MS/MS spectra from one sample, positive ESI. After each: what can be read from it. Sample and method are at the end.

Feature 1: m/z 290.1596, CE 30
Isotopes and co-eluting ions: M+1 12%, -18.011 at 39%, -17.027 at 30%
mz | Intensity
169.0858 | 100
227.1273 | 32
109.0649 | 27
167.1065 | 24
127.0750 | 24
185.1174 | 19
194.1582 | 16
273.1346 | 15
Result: Composition C13H24NO6+; not identified further. Estimated probability 0.97. Retention 27 s.
Fragment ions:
109.0649 = C7H9O+
127.0750 = C7H11O2+
167.1065 = C10H15O2+
169.0858 = C9H13O3+
185.1174 = C10H17O3+
227.1273 = C12H19O4+ loss of CH5NO2

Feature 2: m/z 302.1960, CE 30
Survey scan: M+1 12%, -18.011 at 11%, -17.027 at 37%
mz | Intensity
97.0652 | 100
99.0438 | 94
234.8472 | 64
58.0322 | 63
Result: Composition C15H28NO5+; not identified further. Estimated probability 0.95. Retention 27 s.
Fragment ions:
97.0652 = C6H9O+
99.0438 = C5H7O2+

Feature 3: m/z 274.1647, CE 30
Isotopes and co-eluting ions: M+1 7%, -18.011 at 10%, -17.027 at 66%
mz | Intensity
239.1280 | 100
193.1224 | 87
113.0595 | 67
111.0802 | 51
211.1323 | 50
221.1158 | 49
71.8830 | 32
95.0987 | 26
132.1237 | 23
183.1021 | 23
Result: Likely formula C13H20O5 ([M+NH4]+, ion C13H24NO5+). Estimated probability 0.96. Retention 27 s.
Fragment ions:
111.0802 = C7H11O+
113.0595 = C6H9O2+
183.1021 = C10H15O3+ loss of C3H9NO2
193.1224 = C12H17O2+ loss of CH7NO3
211.1323 = C12H19O3+ loss of CH5NO2
239.1280 = C13H19O4+ loss of H2O + NH3

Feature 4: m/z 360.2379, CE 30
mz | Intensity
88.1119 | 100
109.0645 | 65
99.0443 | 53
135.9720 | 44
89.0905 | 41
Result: Composition C18H34NO6+; not identified further. Estimated probability 0.90. Retention 27 s.
Fragment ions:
88.1119 = C5H14N+
99.0443 = C5H7O2+
109.0645 = C7H9O+

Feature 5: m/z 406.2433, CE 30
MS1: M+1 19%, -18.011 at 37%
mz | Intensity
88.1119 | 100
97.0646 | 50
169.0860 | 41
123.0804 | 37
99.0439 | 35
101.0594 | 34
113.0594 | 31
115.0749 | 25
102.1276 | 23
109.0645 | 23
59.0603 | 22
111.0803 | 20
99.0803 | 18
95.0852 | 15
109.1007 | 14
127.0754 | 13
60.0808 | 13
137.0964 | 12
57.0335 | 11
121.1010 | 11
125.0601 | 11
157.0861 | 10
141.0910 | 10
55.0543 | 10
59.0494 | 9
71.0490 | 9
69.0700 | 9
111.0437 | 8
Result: Best ion formula, uncertain: C19H36NO8+. Estimated probability 0.76. Retention 28 s.
Fragment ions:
55.0543 = C4H7+
57.0335 = C3H5O+
59.0494 = C3H7O+
69.0700 = C5H9+
71.0490 = C4H7O+
95.0852 = C7H11+
97.0646 = C6H9O+
99.0439 = C5H7O2+
99.0803 = C6H11O+
101.0594 = C5H9O2+
109.0645 = C7H9O+
109.1007 = C8H13+
111.0437 = C6H7O2+
111.0803 = C7H11O+
113.0594 = C6H9O2+
115.0749 = C6H11O2+
121.1010 = C9H13+
123.0804 = C8H11O+
125.0601 = C7H9O2+
127.0754 = C7H11O2+
137.0964 = C9H13O+
141.0910 = C8H13O2+
157.0861 = C8H13O3+
169.0860 = C9H13O3+

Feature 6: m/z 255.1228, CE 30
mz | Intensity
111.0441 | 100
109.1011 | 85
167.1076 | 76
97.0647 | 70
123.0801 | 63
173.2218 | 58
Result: Composition C13H19O5+; not identified further. Another ion of the same compound would help confirm this. Estimated probability 0.95. Retention 29 s.
Fragment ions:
97.0647 = C6H9O+
109.1011 = C8H13+
111.0441 = C6H7O2+
123.0801 = C8H11O+

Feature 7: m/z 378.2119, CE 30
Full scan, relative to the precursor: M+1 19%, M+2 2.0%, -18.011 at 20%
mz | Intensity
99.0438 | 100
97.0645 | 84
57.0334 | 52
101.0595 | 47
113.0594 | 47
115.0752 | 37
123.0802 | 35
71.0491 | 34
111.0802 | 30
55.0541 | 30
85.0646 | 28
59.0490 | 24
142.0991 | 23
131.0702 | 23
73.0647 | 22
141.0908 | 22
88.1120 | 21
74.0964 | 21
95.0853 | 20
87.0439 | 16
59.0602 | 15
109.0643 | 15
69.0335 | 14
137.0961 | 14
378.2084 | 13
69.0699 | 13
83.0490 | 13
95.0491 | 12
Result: Best ion formula, uncertain: C17H32NO8+. Estimated probability 0.57. Retention 31 s.
Fragment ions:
55.0541 = C4H7+
57.0334 = C3H5O+
59.0490 = C3H7O+
69.0335 = C4H5O+
69.0699 = C5H9+
71.0491 = C4H7O+
73.0647 = C4H9O+
74.0964 = C4H12N+
83.0490 = C5H7O+
85.0646 = C5H9O+
87.0439 = C4H7O2+
88.1120 = C5H14N+
95.0491 = C6H7O+
95.0853 = C7H11+
97.0645 = C6H9O+
99.0438 = C5H7O2+
101.0595 = C5H9O2+
109.0643 = C7H9O+
111.0802 = C7H11O+
113.0594 = C6H9O2+
115.0752 = C6H11O2+
123.0802 = C8H11O+
131.0702 = C6H11O3+
137.0961 = C9H13O+
141.0908 = C8H13O2+
378.2084 = precursor

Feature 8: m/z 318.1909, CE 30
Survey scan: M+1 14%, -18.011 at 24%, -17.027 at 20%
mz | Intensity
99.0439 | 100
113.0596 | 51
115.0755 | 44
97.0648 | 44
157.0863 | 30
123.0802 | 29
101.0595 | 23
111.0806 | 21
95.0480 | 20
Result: Best ion formula, uncertain: C15H28NO6+. Estimated probability 0.87. Retention 31 s.
Fragment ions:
95.0480 = C6H7O+
97.0648 = C6H9O+
99.0439 = C5H7O2+
101.0595 = C5H9O2+
111.0806 = C7H11O+
113.0596 = C6H9O2+
115.0755 = C6H11O2+
123.0802 = C8H11O+
157.0863 = C8H13O3+

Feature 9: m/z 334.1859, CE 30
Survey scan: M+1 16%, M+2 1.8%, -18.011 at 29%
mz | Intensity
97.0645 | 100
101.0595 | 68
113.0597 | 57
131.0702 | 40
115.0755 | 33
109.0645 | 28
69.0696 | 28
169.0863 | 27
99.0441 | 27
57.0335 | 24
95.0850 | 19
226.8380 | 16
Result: Composition C15H28NO7+; not identified further. Estimated probability 0.97. Retention 31 s.
Fragment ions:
57.0335 = C3H5O+
69.0696 = C5H9+
95.0850 = C7H11+
97.0645 = C6H9O+
99.0441 = C5H7O2+
101.0595 = C5H9O2+
109.0645 = C7H9O+
113.0597 = C6H9O2+
115.0755 = C6H11O2+
131.0702 = C6H11O3+
169.0863 = C9H13O3+

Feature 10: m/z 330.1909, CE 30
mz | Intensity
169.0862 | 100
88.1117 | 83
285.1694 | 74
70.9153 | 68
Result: Composition C16H28NO6+; not identified further. Estimated probability 0.91. Retention 32 s.
Fragment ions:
88.1117 = C5H14N+
169.0862 = C9H13O3+
285.1694 = C15H25O5+ loss of CH3NO

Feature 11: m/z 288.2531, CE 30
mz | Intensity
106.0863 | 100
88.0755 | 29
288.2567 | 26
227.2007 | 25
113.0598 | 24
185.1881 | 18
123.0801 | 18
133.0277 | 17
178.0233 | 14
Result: Lauryl diethanolamide, CCCCCCCCCCCC(=O)N(CCO)CCO or a close isomer (C16H33NO3, [M+H]+). Estimated probability 0.94. Retention 32 s.
Fragment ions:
88.0755 = C4H10NO+
106.0863 = C4H12NO2+
113.0598 = C6H9O2+
123.0801 = C8H11O+
227.2007 = C14H27O2+ loss of C2H7NO
Chance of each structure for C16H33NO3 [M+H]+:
Lauryl diethanolamide, CCCCCCCCCCCC(=O)N(CCO)CCO 0.15
other 0.85

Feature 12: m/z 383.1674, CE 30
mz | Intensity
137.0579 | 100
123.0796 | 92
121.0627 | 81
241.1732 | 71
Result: Composition C17H28NaO8+; not identified further. Another ion of the same compound would help confirm this. Estimated probability 0.92. Retention 32 s.
Fragment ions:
121.0627 = C6H10NaO+
123.0796 = C8H11O+
137.0579 = C6H10NaO2+

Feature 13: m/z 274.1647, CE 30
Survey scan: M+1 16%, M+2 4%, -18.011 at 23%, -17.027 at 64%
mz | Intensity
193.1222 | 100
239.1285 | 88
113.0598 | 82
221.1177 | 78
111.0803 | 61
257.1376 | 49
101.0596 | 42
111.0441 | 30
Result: Likely formula C13H20O5 ([M+NH4]+, ion C13H24NO5+). Estimated probability 0.96. Retention 33 s.
Fragment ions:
101.0596 = C5H9O2+
111.0441 = C6H7O2+
111.0803 = C7H11O+
113.0598 = C6H9O2+
193.1222 = C12H17O2+ loss of CH7NO3
221.1177 = C13H17O3+ loss of 2 H2O + NH3
257.1376 = C13H21O5+ loss of NH3
Chance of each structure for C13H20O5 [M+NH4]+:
CC1CC(C)(C2OC(=O)C(C)C(O)C2C)OC1=O 0.20
CC(=O)C1(C)CC2(O)CC(C)(C(C)=O)OC2(C)O1 0.08
other 0.72

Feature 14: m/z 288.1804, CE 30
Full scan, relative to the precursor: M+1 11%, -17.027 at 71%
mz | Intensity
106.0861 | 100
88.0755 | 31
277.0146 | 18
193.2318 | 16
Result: Composition C14H26NO5+; not identified further. Estimated probability 0.90. Retention 35 s.
Fragment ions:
88.0755 = C4H10NO+
106.0861 = C4H12NO2+

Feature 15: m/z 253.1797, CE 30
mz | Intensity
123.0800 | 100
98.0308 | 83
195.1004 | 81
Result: Composition C15H25O3+; not identified further. Estimated probability 0.94. Retention 35 s.
Fragment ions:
123.0800 = C8H11O+
195.1004 = C11H15O3+ loss of C4H10

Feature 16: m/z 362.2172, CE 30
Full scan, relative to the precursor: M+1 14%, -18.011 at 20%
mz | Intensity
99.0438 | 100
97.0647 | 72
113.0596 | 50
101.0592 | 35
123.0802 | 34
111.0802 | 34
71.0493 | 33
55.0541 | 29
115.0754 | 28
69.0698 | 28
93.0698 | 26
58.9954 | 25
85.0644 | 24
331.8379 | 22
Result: Composition C17H32NO7+; not identified further. Estimated probability 0.97. Retention 38 s.
Fragment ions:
55.0541 = C4H7+
69.0698 = C5H9+
71.0493 = C4H7O+
85.0644 = C5H9O+
93.0698 = C7H9+
97.0647 = C6H9O+
99.0438 = C5H7O2+
101.0592 = C5H9O2+
111.0802 = C7H11O+
113.0596 = C6H9O2+
115.0754 = C6H11O2+
123.0802 = C8H11O+

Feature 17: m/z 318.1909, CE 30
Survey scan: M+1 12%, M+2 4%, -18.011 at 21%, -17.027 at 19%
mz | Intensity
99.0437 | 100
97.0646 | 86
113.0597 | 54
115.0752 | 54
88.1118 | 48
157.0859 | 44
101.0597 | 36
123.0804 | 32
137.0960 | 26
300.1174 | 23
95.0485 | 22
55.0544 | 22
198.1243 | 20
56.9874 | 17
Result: Best ion formula, uncertain: C15H28NO6+. Estimated probability 0.87. Retention 38 s.
Fragment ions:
55.0544 = C4H7+
95.0485 = C6H7O+
97.0646 = C6H9O+
99.0437 = C5H7O2+
101.0597 = C5H9O2+
113.0597 = C6H9O2+
115.0752 = C6H11O2+
123.0804 = C8H11O+
137.0960 = C9H13O+
157.0859 = C8H13O3+

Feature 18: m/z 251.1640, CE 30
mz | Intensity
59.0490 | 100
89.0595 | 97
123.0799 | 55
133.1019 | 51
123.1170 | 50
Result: Composition C15H23O3+; not identified further. Estimated probability 0.99. Retention 39 s.
Fragment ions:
59.0490 = C3H7O+
123.0799 = C8H11O+
123.1170 = C9H15+

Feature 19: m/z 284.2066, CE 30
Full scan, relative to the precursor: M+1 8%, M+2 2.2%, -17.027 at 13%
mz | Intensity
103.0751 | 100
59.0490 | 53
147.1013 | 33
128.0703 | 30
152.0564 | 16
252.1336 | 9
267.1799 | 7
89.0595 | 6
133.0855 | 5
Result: Composition C12H30NO6+; not identified further. Estimated probability 1.00. Retention 39 s.
Fragment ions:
59.0490 = C3H7O+
89.0595 = C4H9O2+
103.0751 = C5H11O2+
133.0855 = C6H13O3+
147.1013 = C7H15O3+
267.1799 = C12H27O6+ loss of NH3

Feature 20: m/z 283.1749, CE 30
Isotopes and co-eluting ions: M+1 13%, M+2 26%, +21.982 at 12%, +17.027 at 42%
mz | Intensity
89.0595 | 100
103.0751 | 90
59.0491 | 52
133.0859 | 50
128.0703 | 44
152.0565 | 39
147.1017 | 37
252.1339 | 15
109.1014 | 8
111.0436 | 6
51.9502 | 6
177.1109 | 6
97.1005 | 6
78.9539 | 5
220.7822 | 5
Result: Likely formula C12H26O7 ([M+H]+, ion C12H27O7+). Estimated probability 0.96. Retention 39 s.
Fragment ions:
59.0491 = C3H7O+
89.0595 = C4H9O2+
97.1005 = C7H13+
103.0751 = C5H11O2+
109.1014 = C8H13+
111.0436 = C6H7O2+
133.0859 = C6H13O3+
147.1017 = C7H15O3+
177.1109 = C8H17O4+
Chance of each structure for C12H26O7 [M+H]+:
COCCOCCOCCOCCOCCOCO 0.34
COCCOCCOCCOCCOCC(O)CO 0.08
other 0.58

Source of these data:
Source: Caenorhabditis elegans
MS platform: Thermo Orbitrap ID-X Tribrid
Method: positive mode lipidomics, C18
Time: day 1 adult
Material: whole worms (day 1 adults)
Genotype: wild type
Medium: NGM plates with OP50, 51 mM NaCl
Sample: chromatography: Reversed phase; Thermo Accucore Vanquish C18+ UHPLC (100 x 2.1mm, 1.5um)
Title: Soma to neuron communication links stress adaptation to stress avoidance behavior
